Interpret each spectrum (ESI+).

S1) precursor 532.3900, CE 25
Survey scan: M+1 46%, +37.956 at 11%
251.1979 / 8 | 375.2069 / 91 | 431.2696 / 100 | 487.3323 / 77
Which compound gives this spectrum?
No confident match or formula. Retention time: 5.7 min.

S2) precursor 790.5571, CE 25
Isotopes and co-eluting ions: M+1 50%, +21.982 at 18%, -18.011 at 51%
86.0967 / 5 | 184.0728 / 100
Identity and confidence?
Ion C42H81NO10P+, likely [M+H]+ of C42H80NO10P; structure open. Retention time: 5.7 min.
Peaks: m/z 184.0728 C5H15NO4P+ | m/z 86.0967 C5H12N+

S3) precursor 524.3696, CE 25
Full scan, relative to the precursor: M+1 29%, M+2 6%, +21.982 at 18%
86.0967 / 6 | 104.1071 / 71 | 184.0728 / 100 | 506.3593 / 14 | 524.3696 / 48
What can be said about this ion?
Level 3: LPC 18:0 | C26H54NO7P | [M+H]+. The spectrum gives chain length, not branching or attachment site. Retention time: 5.7 min.
Peaks: m/z 524.3696 precursor | m/z 506.3593 C26H53NO6P+ (H2O lost) | m/z 184.0728 C5H15NO4P+ | m/z 104.1071 C5H14NO+ | m/z 86.0967 C5H12N+

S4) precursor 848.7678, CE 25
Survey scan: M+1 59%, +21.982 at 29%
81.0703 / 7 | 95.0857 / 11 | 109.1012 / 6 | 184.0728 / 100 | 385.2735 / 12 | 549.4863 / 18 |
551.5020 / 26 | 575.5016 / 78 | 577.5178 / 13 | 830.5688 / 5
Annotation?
[M+NH4]+ of TG 50:2, C53H98O6 (rule-based lipid annotation). Only the total of carbons and double bonds is known. Retention time: 5.7 min.
Peaks: m/z 577.5178 C37H69O4+ | m/z 385.2735 C25H37O3+ | m/z 109.1012 C8H13+ | m/z 95.0857 C7H11+ | m/z 81.0703 C6H9+

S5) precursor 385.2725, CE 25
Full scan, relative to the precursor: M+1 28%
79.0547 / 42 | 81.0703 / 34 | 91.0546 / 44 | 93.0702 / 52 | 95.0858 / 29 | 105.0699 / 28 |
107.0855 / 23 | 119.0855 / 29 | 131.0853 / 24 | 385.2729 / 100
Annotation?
Composition C25H37O3+; not identified further. Retention time: 5.7 min.
Peaks: m/z 385.2729 precursor | m/z 131.0853 C10H11+ | m/z 119.0855 C9H11+ | m/z 107.0855 C8H11+ | m/z 105.0699 C8H9+ | m/z 95.0858 C7H11+ | m/z 93.0702 C7H9+ | m/z 91.0546 C7H7+ | m/z 81.0703 C6H9+ | m/z 79.0547 C6H7+

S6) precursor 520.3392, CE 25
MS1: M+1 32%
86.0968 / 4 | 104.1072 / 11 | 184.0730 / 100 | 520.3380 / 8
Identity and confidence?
Level 3: LPC 18:2 | C26H50NO7P | [M+H]+. Retention time: 5.7 min.
Peaks: m/z 520.3380 precursor | m/z 184.0730 C5H15NO4P+ | m/z 104.1072 C5H14NO+ | m/z 86.0968 C5H12N+

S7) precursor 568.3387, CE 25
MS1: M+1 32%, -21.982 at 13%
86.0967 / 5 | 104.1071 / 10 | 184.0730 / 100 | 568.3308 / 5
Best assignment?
Fragments are those of a lysophosphatidylcholine. Mass fits LPC 22:6, C30H50NO7P, as [M+H]+. Retention time: 5.7 min.
Peaks: m/z 184.0730 C5H15NO4P+ | m/z 104.1071 C5H14NO+ | m/z 86.0967 C5H12N+

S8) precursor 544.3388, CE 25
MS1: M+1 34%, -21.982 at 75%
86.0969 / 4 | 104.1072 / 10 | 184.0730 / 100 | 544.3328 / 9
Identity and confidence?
LPC 20:4, C28H50NO7P, [M+H]+; lysophosphatidylcholine by its class-specific fragments. Double-bond position and branching are not determined. Retention time: 5.7 min.
Peaks: m/z 184.0730 C5H15NO4P+ | m/z 104.1072 C5H14NO+ | m/z 86.0969 C5H12N+

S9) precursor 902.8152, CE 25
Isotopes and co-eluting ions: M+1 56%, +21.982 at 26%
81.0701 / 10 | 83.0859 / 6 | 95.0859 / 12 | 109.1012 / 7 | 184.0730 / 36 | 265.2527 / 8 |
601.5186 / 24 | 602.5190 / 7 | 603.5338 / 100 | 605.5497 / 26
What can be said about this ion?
Level 3: TG 54:3 | C57H104O6 | [M+NH4]+. Retention time: 5.7 min.
Peaks: m/z 605.5497 C39H73O4+ | m/z 603.5338 C39H71O4+ | m/z 601.5186 C39H69O4+ | m/z 265.2527 C18H33O+ | m/z 109.1012 C8H13+ | m/z 95.0859 C7H11+ | m/z 83.0859 C6H11+ | m/z 81.0701 C6H9+

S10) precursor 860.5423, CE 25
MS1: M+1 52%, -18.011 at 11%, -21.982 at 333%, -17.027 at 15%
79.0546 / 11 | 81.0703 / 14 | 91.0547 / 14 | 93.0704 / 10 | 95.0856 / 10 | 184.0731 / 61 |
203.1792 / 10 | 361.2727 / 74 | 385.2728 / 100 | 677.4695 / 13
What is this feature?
Ion C48H79NO10P+, likely [M+H]+ of C48H78NO10P; structure open. Retention time: 5.8 min.
Peaks: m/z 677.4695 C43H66O4P+ (C5H13NO6 lost) | m/z 203.1792 C15H23+ | m/z 184.0731 C5H15NO4P+ | m/z 95.0856 C7H11+ | m/z 93.0704 C7H9+ | m/z 91.0547 C7H7+ | m/z 81.0703 C6H9+ | m/z 79.0546 C6H7+

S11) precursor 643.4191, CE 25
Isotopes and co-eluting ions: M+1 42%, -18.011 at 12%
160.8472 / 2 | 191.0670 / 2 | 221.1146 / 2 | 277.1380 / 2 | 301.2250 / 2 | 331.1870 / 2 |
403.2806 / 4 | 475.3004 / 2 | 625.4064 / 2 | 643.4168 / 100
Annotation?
Not annotated. Retention time: 5.8 min.

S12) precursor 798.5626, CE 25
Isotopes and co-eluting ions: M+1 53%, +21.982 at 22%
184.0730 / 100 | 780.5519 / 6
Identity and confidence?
Lipid PC 36:4;O (C44H80NO9P, [M+H]+); chains and positions are not fixed. Retention time: 5.8 min.
Peaks: m/z 184.0730 C5H15NO4P+

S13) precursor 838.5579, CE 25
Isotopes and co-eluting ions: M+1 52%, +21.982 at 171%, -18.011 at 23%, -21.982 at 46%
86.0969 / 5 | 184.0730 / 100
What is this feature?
Composition C46H81NO10P+; not identified further. Retention time: 5.8 min.
Peaks: m/z 184.0730 C5H15NO4P+ | m/z 86.0969 C5H12N+

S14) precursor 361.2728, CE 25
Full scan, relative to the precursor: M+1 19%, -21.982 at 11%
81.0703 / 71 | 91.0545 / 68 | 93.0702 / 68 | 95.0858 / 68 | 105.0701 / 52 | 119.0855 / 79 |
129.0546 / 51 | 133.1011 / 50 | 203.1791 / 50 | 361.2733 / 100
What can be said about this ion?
Composition C23H37O3+; not identified further. Retention time: 5.8 min.
Peaks: m/z 361.2733 precursor | m/z 203.1791 C15H23+ (C8H14O3 lost) | m/z 133.1011 C10H13+ | m/z 129.0546 C6H9O3+ | m/z 119.0855 C9H11+ | m/z 105.0701 C8H9+ | m/z 95.0858 C7H11+ | m/z 93.0702 C7H9+ | m/z 91.0545 C7H7+ | m/z 81.0703 C6H9+

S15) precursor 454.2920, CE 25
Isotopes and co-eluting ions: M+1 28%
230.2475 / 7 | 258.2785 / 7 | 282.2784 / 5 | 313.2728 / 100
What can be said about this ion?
Lipid: LPE 16:0 (C21H44NO7P, [M+H]+). Retention time: 5.8 min.
Peaks: m/z 230.2475 C14H32NO+

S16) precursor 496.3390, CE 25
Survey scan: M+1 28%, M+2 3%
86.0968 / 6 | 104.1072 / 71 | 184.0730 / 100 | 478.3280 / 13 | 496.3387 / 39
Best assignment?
LPC 16:0, C24H50NO7P, [M+H]+; lysophosphatidylcholine by its class-specific fragments. Retention time: 5.8 min.
Peaks: m/z 496.3387 precursor | m/z 184.0730 C5H15NO4P+ | m/z 104.1072 C5H14NO+ | m/z 86.0968 C5H12N+

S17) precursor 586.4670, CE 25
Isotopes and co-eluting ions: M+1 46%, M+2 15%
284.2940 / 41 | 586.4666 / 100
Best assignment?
Unknown. Retention time: 5.8 min.

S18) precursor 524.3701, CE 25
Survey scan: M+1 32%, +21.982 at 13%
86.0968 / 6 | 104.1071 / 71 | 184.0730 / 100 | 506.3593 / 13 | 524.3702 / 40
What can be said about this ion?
Fragments are those of a lysophosphatidylcholine. Mass fits LPC 18:0, C26H54NO7P, as [M+H]+. Retention time: 5.8 min.
Peaks: m/z 524.3702 precursor | m/z 506.3593 C26H53NO6P+ (H2O lost) | m/z 184.0730 C5H15NO4P+ | m/z 104.1071 C5H14NO+ | m/z 86.0968 C5H12N+

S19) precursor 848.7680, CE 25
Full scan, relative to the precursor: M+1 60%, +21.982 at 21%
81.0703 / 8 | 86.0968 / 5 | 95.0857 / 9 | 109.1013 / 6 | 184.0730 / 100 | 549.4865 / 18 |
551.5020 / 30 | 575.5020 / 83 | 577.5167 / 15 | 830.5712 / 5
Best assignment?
[M+NH4]+ of TG 50:2, C53H98O6 (rule-based lipid annotation). Sum composition; the individual chains are not resolved. Retention time: 5.8 min.
Peaks: m/z 109.1013 C8H13+ | m/z 95.0857 C7H11+ | m/z 81.0703 C6H9+

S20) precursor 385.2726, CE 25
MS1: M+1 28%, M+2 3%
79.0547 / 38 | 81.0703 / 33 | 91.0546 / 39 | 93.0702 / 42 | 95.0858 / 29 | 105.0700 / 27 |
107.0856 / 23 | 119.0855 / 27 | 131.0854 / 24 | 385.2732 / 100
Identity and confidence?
Composition C25H37O3+; not identified further. Retention time: 5.8 min.
Peaks: m/z 385.2732 precursor | m/z 131.0854 C10H11+ | m/z 119.0855 C9H11+ | m/z 107.0856 C8H11+ | m/z 105.0700 C8H9+ | m/z 95.0858 C7H11+ | m/z 93.0702 C7H9+ | m/z 91.0546 C7H7+ | m/z 81.0703 C6H9+ | m/z 79.0547 C6H7+

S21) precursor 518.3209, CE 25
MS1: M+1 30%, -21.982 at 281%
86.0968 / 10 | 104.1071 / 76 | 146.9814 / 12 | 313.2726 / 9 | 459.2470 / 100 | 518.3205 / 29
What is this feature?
LPC 16:0, C24H50NO7P, [M+Na]+ (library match). Branching and the place of the chain on the backbone are not determined. Retention time: 5.8 min.
Peaks: m/z 518.3205 precursor | m/z 146.9814 C2H5NaO4P+ | m/z 104.1071 C5H14NO+ | m/z 86.0968 C5H12N+

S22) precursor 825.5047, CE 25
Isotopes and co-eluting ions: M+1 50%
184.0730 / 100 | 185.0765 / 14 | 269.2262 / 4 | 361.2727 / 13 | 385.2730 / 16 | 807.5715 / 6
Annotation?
Unassigned. Retention time: 5.8 min.

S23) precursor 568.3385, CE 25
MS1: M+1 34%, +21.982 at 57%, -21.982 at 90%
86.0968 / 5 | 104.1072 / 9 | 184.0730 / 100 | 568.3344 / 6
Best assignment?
Fragments are those of a lysophosphatidylcholine. Mass fits LPC 22:6, C30H50NO7P, as [M+H]+. Double-bond position and branching are not determined. Retention time: 5.9 min.
Peaks: m/z 568.3344 precursor | m/z 184.0730 C5H15NO4P+ | m/z 104.1072 C5H14NO+ | m/z 86.0968 C5H12N+

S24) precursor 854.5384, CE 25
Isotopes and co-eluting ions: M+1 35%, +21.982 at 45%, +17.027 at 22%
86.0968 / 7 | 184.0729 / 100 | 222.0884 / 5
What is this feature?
No annotation. Retention time: 5.9 min.

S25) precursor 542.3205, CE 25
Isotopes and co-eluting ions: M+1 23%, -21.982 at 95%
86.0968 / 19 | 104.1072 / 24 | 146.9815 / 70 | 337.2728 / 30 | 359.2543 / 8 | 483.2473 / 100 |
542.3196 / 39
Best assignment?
Ion C26H50NNaO7P+, likely [M+Na]+ of C26H50NO7P; structure open. Retention time: 5.9 min.
Peaks: m/z 542.3196 precursor | m/z 483.2473 C23H41NaO7P+ (C3H9N lost) | m/z 337.2728 C19H38NaO3+ | m/z 146.9815 C2H5NaO4P+ | m/z 104.1072 C5H14NO+ | m/z 86.0968 C5H12N+

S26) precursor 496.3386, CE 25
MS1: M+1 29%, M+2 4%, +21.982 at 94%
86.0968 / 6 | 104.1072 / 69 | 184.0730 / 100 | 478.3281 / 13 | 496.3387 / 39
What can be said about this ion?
Lipid: LPC 16:0 (C24H50NO7P, [M+H]+). The spectrum gives chain length, not branching or attachment site. Retention time: 5.9 min.
Peaks: m/z 496.3387 precursor | m/z 478.3281 C24H49NO6P+ (H2O lost) | m/z 184.0730 C5H15NO4P+ | m/z 104.1072 C5H14NO+ | m/z 86.0968 C5H12N+

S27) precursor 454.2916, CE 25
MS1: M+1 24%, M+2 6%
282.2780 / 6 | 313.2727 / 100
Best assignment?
Lipid: LPE 16:0 (C21H44NO7P, [M+H]+). Retention time: 5.9 min.

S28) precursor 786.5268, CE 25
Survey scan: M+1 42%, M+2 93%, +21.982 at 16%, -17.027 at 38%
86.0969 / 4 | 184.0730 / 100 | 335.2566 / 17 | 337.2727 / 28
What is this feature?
Lipid PS 36:3 (C42H76NO10P, [M+H]+); chains and positions are not fixed. Retention time: 5.9 min.
Peaks: m/z 184.0730 C5H15NO4P+ | m/z 86.0969 C5H12N+

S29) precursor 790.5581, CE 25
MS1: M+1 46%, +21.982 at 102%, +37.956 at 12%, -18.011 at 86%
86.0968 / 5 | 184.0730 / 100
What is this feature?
Ion C42H81NO10P+, likely [M+H]+ of C42H80NO10P; structure open. Retention time: 5.9 min.
Peaks: m/z 184.0730 C5H15NO4P+ | m/z 86.0968 C5H12N+

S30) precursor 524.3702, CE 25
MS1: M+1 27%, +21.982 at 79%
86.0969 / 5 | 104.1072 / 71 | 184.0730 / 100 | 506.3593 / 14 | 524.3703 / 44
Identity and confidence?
LPC 18:0, C26H54NO7P, [M+H]+; lysophosphatidylcholine by its class-specific fragments. Branching and the place of the chain on the backbone are not determined. Retention time: 5.9 min.
Peaks: m/z 524.3703 precursor | m/z 184.0730 C5H15NO4P+ | m/z 104.1072 C5H14NO+ | m/z 86.0969 C5H12N+

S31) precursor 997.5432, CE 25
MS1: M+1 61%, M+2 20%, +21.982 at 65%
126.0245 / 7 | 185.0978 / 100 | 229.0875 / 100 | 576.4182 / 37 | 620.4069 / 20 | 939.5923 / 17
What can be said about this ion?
Unknown. Retention time: 5.9 min.

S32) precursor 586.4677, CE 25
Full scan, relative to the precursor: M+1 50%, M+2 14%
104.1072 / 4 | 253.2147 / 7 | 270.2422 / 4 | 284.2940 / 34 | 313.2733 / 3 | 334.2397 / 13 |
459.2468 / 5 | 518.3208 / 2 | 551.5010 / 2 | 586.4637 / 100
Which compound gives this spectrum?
Unassigned. Retention time: 5.9 min.

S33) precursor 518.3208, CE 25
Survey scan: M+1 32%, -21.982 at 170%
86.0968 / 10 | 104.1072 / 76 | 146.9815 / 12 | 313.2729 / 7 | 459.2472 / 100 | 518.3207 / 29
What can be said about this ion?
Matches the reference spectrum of LPC 16:0: C24H50NO7P, ion [M+Na]+. Retention time: 6.0 min.
Peaks: m/z 518.3207 precursor | m/z 459.2472 C21H41NaO7P+ (C3H9N lost) | m/z 146.9815 C2H5NaO4P+ | m/z 104.1072 C5H14NO+ | m/z 86.0968 C5H12N+

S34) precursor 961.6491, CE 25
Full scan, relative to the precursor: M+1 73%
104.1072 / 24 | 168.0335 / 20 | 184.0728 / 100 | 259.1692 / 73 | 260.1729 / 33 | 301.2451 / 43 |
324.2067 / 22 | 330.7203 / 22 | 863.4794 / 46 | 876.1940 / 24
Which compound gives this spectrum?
Unassigned. Retention time: 6.0 min.

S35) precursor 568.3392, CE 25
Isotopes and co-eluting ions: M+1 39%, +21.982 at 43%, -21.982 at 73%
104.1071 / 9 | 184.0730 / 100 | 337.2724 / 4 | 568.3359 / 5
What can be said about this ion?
[M+H]+ of LPC 22:6, C30H50NO7P (rule-based lipid annotation). Retention time: 6.0 min.
Peaks: m/z 568.3359 precursor | m/z 184.0730 C5H15NO4P+ | m/z 104.1071 C5H14NO+

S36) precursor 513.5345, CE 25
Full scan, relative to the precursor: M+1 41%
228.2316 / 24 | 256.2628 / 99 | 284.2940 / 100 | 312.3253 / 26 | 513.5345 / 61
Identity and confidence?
No annotation. Retention time: 6.0 min.

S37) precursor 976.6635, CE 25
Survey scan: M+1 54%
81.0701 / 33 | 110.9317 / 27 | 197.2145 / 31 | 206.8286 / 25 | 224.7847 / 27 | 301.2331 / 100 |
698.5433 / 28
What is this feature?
No annotation. Retention time: 6.0 min.

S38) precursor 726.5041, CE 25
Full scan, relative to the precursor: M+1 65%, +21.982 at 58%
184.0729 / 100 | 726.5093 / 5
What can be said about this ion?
phosphatidylcholine; PC 32:4; C40H72NO8P; [M+H]+. Retention time: 6.0 min.
Peaks: m/z 726.5093 precursor | m/z 184.0729 C5H15NO4P+

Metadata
MS platform: Thermo Q Exactive Plus Orbitrap
Sample metadata: method: positive mode, reversed phase C18; run type: pooled QC; material: Liver; chromatography: Reversed phase; ACQUITY UPLC CSH C18 (100 x 2.1mm,1.7um)
Data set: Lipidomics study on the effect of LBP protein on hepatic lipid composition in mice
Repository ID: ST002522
